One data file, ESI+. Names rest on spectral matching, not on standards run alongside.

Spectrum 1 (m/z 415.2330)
58.0653 (100, C3H8N+), 171.1489 (25, C9H19N2O+), 189.1021 (14, C11H13N2O+), 199.1439 (16, C10H19N2O2+), 217.0968 (15, C12H13N2O2+), 256.1804 (24, C16H22N3+), 302.1497 (15, C16H20N3O3+), 312.1700 (60, C18H22N3O2+), 330.1805 (15, C18H24N3O3+ (C4H7NO lost)), 415.2337 (25, C22H31N4O4+ (precursor))
Result: Tentoxin, C22H30N4O4, [M+H]+, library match (level 2). SMILES CC(C)CC1NC(=O)C(C)N(C)C(=O)CNC(=O)C(=Cc2ccccc2)N(C)C1=O No standard was run, so an isomer is possible. Compound class: Organic acids and derivatives / Carboxylic acids and derivatives. Observed at 274 s.

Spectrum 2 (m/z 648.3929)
100.1119 (5, C6H14N+), 197.0894 (3, C7H14N2NaO3+), 212.1278 (3, C11H18NO3+), 319.1984 (4, C16H28N2NaO3+), 324.1890 (6, C14H27N3NaO4+), 378.2356 (6, C18H33N3NaO4+), 474.2930 (2), 534.3253 (11, C25H45N5NaO6+), 562.3204 (2, C26H45N5NaO7+ (C5H10O lost)), 648.3926 (100, C31H55N5NaO8+ (precursor))
Result: Likely formula C31H55N5O8 ([M+Na]+, ion C31H55N5NaO8+). Class: Peptidomimetics. Observed at 274 s.

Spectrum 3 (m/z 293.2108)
67.0542 (55, C5H7+), 69.0698 (57, C5H9+), 81.0697 (73, C6H9+), 93.0697 (55, C7H9+), 95.0853 (65, C7H11+), 107.0853 (55, C8H11+), 133.1009 (48, C10H13+), 275.2000 (72, C18H27O2+ (H2O lost)), 277.2156 (49), 293.2108 (100, C18H29O3+ (precursor))
Result: The ion is C18H29O3+. Observed at 275 s.

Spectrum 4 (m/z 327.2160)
71.0855 (42, C5H11+), 81.0698 (33, C6H9+), 93.0698 (27, C7H9+), 99.0803 (50, C6H11O+), 109.0646 (59, C7H9O+), 135.1166 (54, C10H15+), 137.0595 (100, C8H9O2+), 157.1009 (27, C12H13+), 273.1845 (38, C18H25O2+ (3 H2O lost)), 291.1956 (41, C18H27O3+ (2 H2O lost))
Result: Likely formula C18H30O5 ([M+H]+, ion C18H31O5+). Observed at 276 s.

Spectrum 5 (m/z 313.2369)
67.0542 (47, C5H7+), 69.0699 (34, C5H9+), 81.0698 (61, C6H9+), 93.0698 (38, C7H9+), 95.0854 (44, C7H11+), 109.1010 (48, C8H13+), 139.1115 (34, C9H15O+), 147.1165 (41, C11H15+), 277.2157 (100, C18H29O2+ (2 H2O lost)), 295.2264 (64, C18H31O3+ (H2O lost))
Result: The ion is C18H33O4+. Observed at 276 s.

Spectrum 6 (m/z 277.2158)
67.0542 (17, C5H7+), 79.0541 (15, C6H7+), 81.0697 (23, C6H9+), 93.0697 (30, C7H9+), 95.0853 (17, C7H11+), 107.0853 (21, C8H11+), 121.1009 (17), 135.1165 (21, C10H15+), 149.1322 (14, C11H17+), 277.2155 (100, C18H29O2+ (precursor))
Result: The ion is C18H29O2+. Co-elutes with scan 3, which gives this ion as a fragment: possibly formed in the source. Observed at 277 s.

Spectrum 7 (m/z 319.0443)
175.0385 (8, C10H7O3+), 287.0181 (100), 288.0215 (8), 305.0285 (17, C14H9O8+ (CH2 lost)), 319.0441 (24, C15H11O8+ (precursor))
Result: The ion is C15H11O8+. Observed at 277 s.

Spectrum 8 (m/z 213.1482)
67.0543 (71, C5H7+), 81.0698 (100, C6H9+), 83.0854 (25, C6H11+), 93.0698 (67, C7H9+), 95.0854 (29, C7H11+), 107.0854 (36, C8H11+), 135.1166 (28, C10H15+ (C2H6O3 lost)), 149.1323 (80, C11H17+ (CH2O2 + H2O lost)), 159.1166 (35, C12H15+ (3 H2O lost)), 172.0965 (26)
Result: The ion is C12H21O3+. Observed at 277 s.

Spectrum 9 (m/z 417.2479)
58.0653 (31, C3H8N+), 115.0864 (18, C5H11N2O+), 134.0962 (100, C9H12N+), 135.0997 (5), 143.0813 (57, C6H11N2O2+), 219.1126 (15, C12H15N2O2+), 238.1546 (17, C12H20N3O2+), 304.1651 (25, C16H22N3O3+), 329.1851 (6, C19H25N2O3+ (C3H8N2O lost)), 417.2500 (14, C22H33N4O4+ (precursor))
Result: Likely formula C22H32N4O4 ([M+H]+, ion C22H33N4O4+). Class: Carboxylic acids and derivatives. Observed at 277 s.
Ranked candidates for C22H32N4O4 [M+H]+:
  CC(C)CC1N=C(O)C(C)N(C)C(=O)CN=C(O)C(Cc2ccccc2)N(C)C1=O (14%)
  CC(C)CC1NC(=O)C(Cc2ccccc2)N(C)C(=O)CNC(=O)C(C)N(C)C1=O (in silico) (3%)
  other (83%)

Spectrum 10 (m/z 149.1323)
67.0543 (15, C5H7+ (C6H10 lost)), 69.0699 (5, C5H9+ (C6H8 lost)), 79.0541 (10, C6H7+ (C5H10 lost)), 81.0698 (33, C6H9+ (C5H8 lost)), 93.0698 (35, C7H9+ (C4H8 lost)), 105.0334 (7), 107.0854 (32, C8H11+ (C3H6 lost)), 121.1010 (15), 132.0441 (5), 149.1322 (100, C11H17+ (precursor))
Result: The ion is C11H17+. Observed at 278 s.

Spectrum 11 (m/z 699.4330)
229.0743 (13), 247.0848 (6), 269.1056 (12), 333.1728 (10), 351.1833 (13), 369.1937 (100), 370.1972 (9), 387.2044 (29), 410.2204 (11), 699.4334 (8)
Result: Unassigned. Observed at 278 s.

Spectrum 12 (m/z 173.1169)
59.0493 (5, C3H7O+), 67.0542 (67, C5H7+), 81.0698 (7, C6H9+ (C3H8O3 lost)), 83.0854 (8, C6H11+ (C3H6O3 lost)), 95.0854 (5, C7H11+ (C2H6O3 lost)), 109.1010 (100, C8H13+ (CH2O2 + H2O lost)), 110.1043 (6), 119.0854 (6, C9H11+ (3 H2O lost)), 155.1063 (5, C9H15O2+ (H2O lost)), 173.1171 (14, C9H17O3+ (precursor))
Result: The ion is C9H17O3+. Observed at 278 s.

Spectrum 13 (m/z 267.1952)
71.0855 (36, C5H11+), 83.0490 (25, C5H7O+), 99.0803 (46, C6H11O+), 117.0697 (27, C9H9+), 133.1010 (32, C10H13+), 135.0802 (32, C9H11O+), 139.0388 (96, C7H7O3+), 189.1634 (24, C14H21+ (C2H6O3 lost)), 231.1739 (63, C16H23O+ (2 H2O lost)), 249.1845 (100, C16H25O2+ (H2O lost))
Result: Likely formula C16H26O3 ([M+H]+, ion C16H27O3+). Observed at 279 s.

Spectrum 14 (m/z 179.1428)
81.0698 (48, C6H9+ (C6H10O lost)), 93.0697 (22, C7H9+ (C5H10O lost)), 95.0854 (48, C7H11+ (C5H8O lost)), 105.0697 (28, C8H9+ (C4H10O lost)), 119.0853 (38, C9H11+ (C3H8O lost)), 120.0442 (40), 133.1010 (33, C10H13+ (C2H6O lost)), 161.0594 (22), 161.1322 (71, C12H17+ (H2O lost)), 179.1425 (100, C12H19O+ (precursor))
Result: The ion is C12H19O+. Observed at 279 s.

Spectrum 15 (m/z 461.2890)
85.0647 (87, C5H9O+), 95.0490 (21, C6H7O+), 113.0595 (85, C6H9O2+), 283.1689 (65, C19H23O2+), 313.2158 (23, C21H29O2+), 385.2363 (32, C24H33O4+ (C3H8O2 lost)), 407.2570 (49, C27H35O3+ (3 H2O lost)), 425.2675 (96, C27H37O4+ (2 H2O lost)), 443.2772 (100, C27H39O5+ (H2O lost)), 461.2884 (97, C27H41O6+ (precursor))
Result: The ion is C27H41O6+. Observed at 279 s.

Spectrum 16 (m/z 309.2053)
71.0491 (43, C4H7O+), 81.0698 (37, C6H9+), 93.0698 (31, C7H9+), 95.0854 (40, C7H11+), 109.0647 (87, C7H9O+), 135.1166 (43, C10H15+), 137.0595 (100, C8H9O2+), 273.1846 (45, C18H25O2+ (2 H2O lost)), 291.1954 (49, C18H27O3+ (H2O lost)), 309.2065 (39, C18H29O4+ (precursor))
Result: The ion is C18H29O4+. Observed at 279 s.

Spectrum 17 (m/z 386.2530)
81.0698 (47, C6H9+), 95.0854 (39, C7H11+), 119.0854 (41, C9H11+), 131.0853 (48, C10H11+), 133.1010 (38, C10H13+), 145.1009 (49, C11H13+), 159.1166 (38, C12H15+), 233.1532 (43), 255.1740 (48, C18H23O+), 273.1845 (100, C18H25O2+)
Result: Likely formula C20H32O6 ([M+NH4]+, ion C20H36NO6+). Observed at 280 s.

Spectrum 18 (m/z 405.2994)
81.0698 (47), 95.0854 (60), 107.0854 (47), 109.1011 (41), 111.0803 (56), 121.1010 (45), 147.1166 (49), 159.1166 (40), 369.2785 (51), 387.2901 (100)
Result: Not annotated. Observed at 280 s.

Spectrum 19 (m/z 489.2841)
71.0491 (75, C4H7O+), 81.0698 (25, C6H9+), 83.0854 (31, C6H11+), 95.0490 (22, C6H7O+), 97.0647 (34, C6H9O+), 111.0803 (49, C7H11O+), 121.1010 (25), 453.2627 (32, C28H37O5+ (2 H2O lost)), 471.2747 (51, C28H39O6+ (H2O lost)), 489.2866 (100, C28H41O7+ (precursor))
Result: The ion is C28H41O7+. Observed at 280 s.

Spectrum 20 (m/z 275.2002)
81.0698 (11, C6H9+), 95.0854 (12, C7H11+), 105.0697 (13, C8H9+), 119.0854 (16, C9H11+), 121.1010 (11), 133.1010 (18, C10H13+), 147.1166 (16, C11H15+), 161.1322 (13, C12H17+), 257.1895 (13, C18H25O+ (H2O lost)), 275.2000 (100, C18H27O2+ (precursor))
Result: The ion is C18H27O2+. Class: Fatty Acyls. Possibly formed in the source. Observed at 280 s.

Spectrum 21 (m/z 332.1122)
97.0283 (17, C5H5O2+), 132.0442 (12, C8H6NO+), 146.0598 (10, C9H8NO+), 160.0754 (13, C10H10NO+), 162.0546 (20, C9H8NO2+), 172.0753 (30, C11H10NO+), 178.0496 (10, C9H8NO3+), 190.0860 (23, C11H12NO2+), 200.0703 (34, C12H10NO2+), 218.0808 (100, C12H12NO3+)
Result: Likely formula C17H17NO6 ([M+H]+, ion C17H18NO6+). Observed at 281 s.

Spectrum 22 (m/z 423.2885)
81.0697 (10, C6H9+), 95.0854 (11, C7H11+), 99.0803 (22, C6H11O+), 109.1010 (9, C8H13+), 139.1115 (34, C9H15O+), 173.1169 (14, C9H17O3+), 283.1689 (15, C19H23O2+), 311.1997 (11, C21H27O2+), 405.2808 (9), 423.2885 (100, C28H39O3+ (precursor))
Result: Ion formula probably C28H39O3+. Observed at 281 s.

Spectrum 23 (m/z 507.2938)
71.0491 (47, C4H7O+), 81.0698 (20, C6H9+), 111.0803 (22, C7H11O+), 127.0751 (44, C7H11O2+), 161.0958 (19, C11H13O+), 189.0908 (43, C12H13O2+), 191.1065 (20, C12H15O2+), 219.1376 (26, C14H19O2+), 247.1324 (100, C15H19O3+), 345.2052 (67, C21H29O4+)
Result: The ion is C28H43O8+. Observed at 281 s.

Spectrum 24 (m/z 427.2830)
71.0491 (24, C4H7O+), 85.0647 (60, C5H9O+), 113.0595 (32, C6H9O2+), 143.0853 (22, C11H11+), 249.1634 (34, C19H21+), 267.1739 (100, C19H23O+), 297.2205 (26, C21H29O+), 391.2619 (30, C27H35O2+ (2 H2O lost)), 409.2720 (65, C27H37O3+ (H2O lost)), 427.2824 (94, C27H39O4+ (precursor))
Result: The ion is C27H39O4+. Class: Steroids and steroid derivatives. Observed at 282 s.

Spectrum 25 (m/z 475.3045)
69.0699 (16, C5H9+), 71.0491 (100, C4H7O+), 83.0854 (29, C6H11+), 111.0803 (55, C7H11O+), 129.0909 (40, C7H13O2+), 189.0908 (16, C12H13O2+), 213.1272 (13, C15H17O+), 329.2103 (16, C21H29O3+), 439.2861 (17), 457.2959 (32)
Result: The ion is C28H43O6+. Observed at 285 s.

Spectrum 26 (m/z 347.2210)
71.0491 (100, C4H7O+), 83.0854 (99, C6H11+), 111.0803 (38, C7H11O+), 129.0908 (23, C7H13O2+), 173.1172 (28, C9H17O3+), 189.0910 (19, C12H13O2+), 219.1377 (33, C14H19O2+), 312.1590 (23), 329.2104 (25, C21H29O3+ (H2O lost)), 347.2234 (35, C21H31O4+ (precursor))
Result: The ion is C21H31O4+. Observed at 286 s.

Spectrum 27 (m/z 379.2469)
95.0491 (59, C6H7O+), 109.1011 (41, C8H13+), 121.1011 (49), 123.0439 (78, C7H7O2+), 155.0701 (50, C8H11O3+), 189.1636 (78, C14H21+), 268.1330 (79), 343.2262 (100, C22H31O3+ (2 H2O lost)), 361.2371 (51, C22H33O4+ (H2O lost)), 379.2468 (46, C22H35O5+ (precursor))
Result: Likely formula C22H34O5 ([M+H]+, ion C22H35O5+). Class: Prenol lipids. Observed at 286 s.

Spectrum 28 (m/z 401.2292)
95.0854 (3, C7H11+), 177.0520 (5, C8H10NaO3+), 247.1665 (68, C14H24NaO2+), 248.1700 (6), 383.2585 (3), 401.2286 (100, C22H34NaO5+ (precursor))
Result: Likely formula C22H34O5 ([M+Na]+, ion C22H34NaO5+). Observed at 287 s.

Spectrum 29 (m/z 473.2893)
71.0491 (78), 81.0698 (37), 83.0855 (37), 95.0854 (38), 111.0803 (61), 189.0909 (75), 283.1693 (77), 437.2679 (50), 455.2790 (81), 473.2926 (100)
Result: Unknown. Observed at 288 s.

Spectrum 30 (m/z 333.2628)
60.0446 (33), 67.0543 (46, C5H7+), 81.0698 (87, C6H9+), 95.0855 (66, C7H11+), 109.1011 (38, C8H13+), 123.1167 (45, C9H15+), 159.1166 (47, C12H15+), 167.1065 (69, C10H15O2+), 279.2316 (100, C18H31O2+ (3 H2O lost)), 293.0580 (31)
Result: Likely formula C18H36O5 ([M+H]+, ion C18H37O5+). Class: Fatty Acyls. Observed at 288 s.
Ranked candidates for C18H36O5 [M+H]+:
  CCCCCC(O)C(O)CC(O)CCCCCCCCC(=O)O (in silico) (5%)
  9,10,13-trihydroxystearic acid, CCCCCC(O)CCC(O)C(O)CCCCCCCC(=O)O (4%)
  9,12,13-trihydroxyoctadecanoic acid, CCCCCC(O)C(O)CCC(O)CCCCCCCC(=O)O (in silico) (3%)
  other (88%)

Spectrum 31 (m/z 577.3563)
100.1119 (12, C6H14N+), 251.1362 (12, C11H20N2NaO3+), 252.1200 (20, C11H19NNaO4+), 365.2037 (100), 376.2198 (18, C18H31N3NaO4+), 430.3031 (18, C23H41N3NaO3+), 474.2929 (92, C24H41N3NaO5+), 475.2960 (12), 492.3035 (22, C24H43N3NaO6+ (C4H7NO lost)), 577.3560 (35, C28H50N4NaO7+ (precursor))
Result: Likely formula C28H50N4O7 ([M+Na]+, ion C28H50N4NaO7+). Observed at 288 s.

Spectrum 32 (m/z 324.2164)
85.0647 (13, C5H9O+), 109.0647 (32, C7H9O+), 119.0854 (10, C9H11+), 133.1010 (11, C10H13+), 137.0596 (65, C8H9O2+), 161.0958 (23, C11H13O+), 271.1691 (10, C18H23O2+ (2 H2O + NH3 lost)), 289.1795 (16, C18H25O3+ (H2O + NH3 lost)), 307.1898 (100, C18H27O4+ (NH3 lost)), 308.1933 (13)
Result: The ion is C18H30NO4+. Observed at 288 s.

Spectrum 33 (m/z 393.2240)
71.0855 (2, C5H11+), 149.0232 (8, C8H5O3+), 150.0266 (4), 315.1928 (6, C18H28NaO3+ (C2H6O3 lost)), 332.1910 (3), 333.2040 (19, C18H30NaO4+ (C2H4O2 lost)), 334.2090 (2), 351.1836 (2), 375.2141 (7, C20H32NaO5+ (H2O lost)), 393.2242 (100, C20H34NaO6+ (precursor))
Result: Likely formula C20H34O6 ([M+Na]+, ion C20H34NaO6+). Observed at 289 s.

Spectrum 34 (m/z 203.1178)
81.0698 (4, C6H9+), 95.0854 (9, C7H11+), 107.0854 (5, C8H11+ (C4H4N2O lost)), 109.1010 (7, C8H13+ (C4H2N2O lost)), 119.0854 (5, C9H11+ (C3H4N2O lost)), 121.1010 (4), 133.1010 (6, C10H13+ (C2H2N2O lost)), 144.0806 (100, C10H10N+ (C2H5NO lost)), 145.0840 (7), 147.1165 (9, C11H15+ (CN2O lost))
Result: Likely formula C12H14N2O ([M+H]+, ion C12H15N2O+). Class: Indoles and derivatives. Observed at 289 s.
Ranked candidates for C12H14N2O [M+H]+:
  N-Acetyltryptamine, CC(=O)NCCc1c[nH]c2ccccc12 (19%)
  other (81%)

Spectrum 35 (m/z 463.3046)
85.0647 (97, C5H9O+), 113.0596 (89, C6H9O2+), 267.1740 (25), 285.1844 (59, C19H25O2+), 297.2206 (25, C21H29O+), 387.2521 (30, C24H35O4+ (C3H8O2 lost)), 409.2726 (28, C27H37O3+ (3 H2O lost)), 427.2828 (38, C27H39O4+ (2 H2O lost)), 445.2940 (100, C27H41O5+ (H2O lost)), 463.3052 (50, C27H43O6+ (precursor))
Result: The ion is C27H43O6+. Class: Steroids and steroid derivatives. Observed at 290 s.

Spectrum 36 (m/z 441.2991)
71.0491 (81, C4H7O+), 83.0854 (26, C6H11+), 111.0803 (40, C7H11O+), 129.0909 (19, C7H13O2+), 171.0802 (48, C12H11O+), 173.0959 (100, C12H13O+), 187.1116 (36, C13H15O+), 265.1584 (19, C19H21O+), 293.1893 (24, C21H25O+), 423.2937 (12)
Result: The ion is C28H41O4+. Class: Steroids and steroid derivatives. Observed at 290 s.

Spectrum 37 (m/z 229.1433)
81.0334 (45, C5H5O+), 81.0698 (14, C6H9+), 83.0854 (31, C6H11+), 95.0490 (18, C6H7O+), 95.0854 (17, C7H11+), 111.0803 (16, C7H11O+), 147.1166 (15, C11H15+ (CH6O4 lost)), 175.1115 (19, C12H15O+ (3 H2O lost)), 193.1221 (84, C12H17O2+ (2 H2O lost)), 211.1325 (100, C12H19O3+ (H2O lost))
Result: Likely formula C12H20O4 ([M+H]+, ion C12H21O4+). Observed at 292 s.
Ranked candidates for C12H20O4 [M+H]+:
  9,12-Dioxo-dodecanoic acid, O=CCCC(=O)CCCCCCCC(=O)O (18%)
  7-(3-hydroxy-6-oxabicyclo[3.1.0]hexan-2-yl)heptanoic acid, O=C(O)CCCCCCC1C(O)CC2OC21 (4%)
  other (78%)

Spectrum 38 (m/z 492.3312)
71.0491 (29, C4H7O+), 83.0854 (18, C6H11+), 127.0752 (19, C7H11O2+), 180.0878 (48), 191.1064 (21, C12H15O2+), 341.2104 (95), 365.2034 (39), 399.2521 (38, C25H35O4+ (C3H11NO2 lost)), 439.2835 (100, C28H39O4+ (2 H2O + NH3 lost)), 457.2943 (48, C28H41O5+ (H2O + NH3 lost))
Result: The ion is C28H46NO6+. Observed at 293 s.

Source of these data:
Organism: Alternaria
Instrument: Q Exactive
Study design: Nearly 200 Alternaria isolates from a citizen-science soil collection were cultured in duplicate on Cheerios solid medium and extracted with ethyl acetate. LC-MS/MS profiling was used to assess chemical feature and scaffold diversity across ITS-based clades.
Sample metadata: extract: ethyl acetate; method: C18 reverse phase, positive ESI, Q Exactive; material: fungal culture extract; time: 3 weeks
Dataset: Chemical and Genetic Fungal Diversity
MassIVE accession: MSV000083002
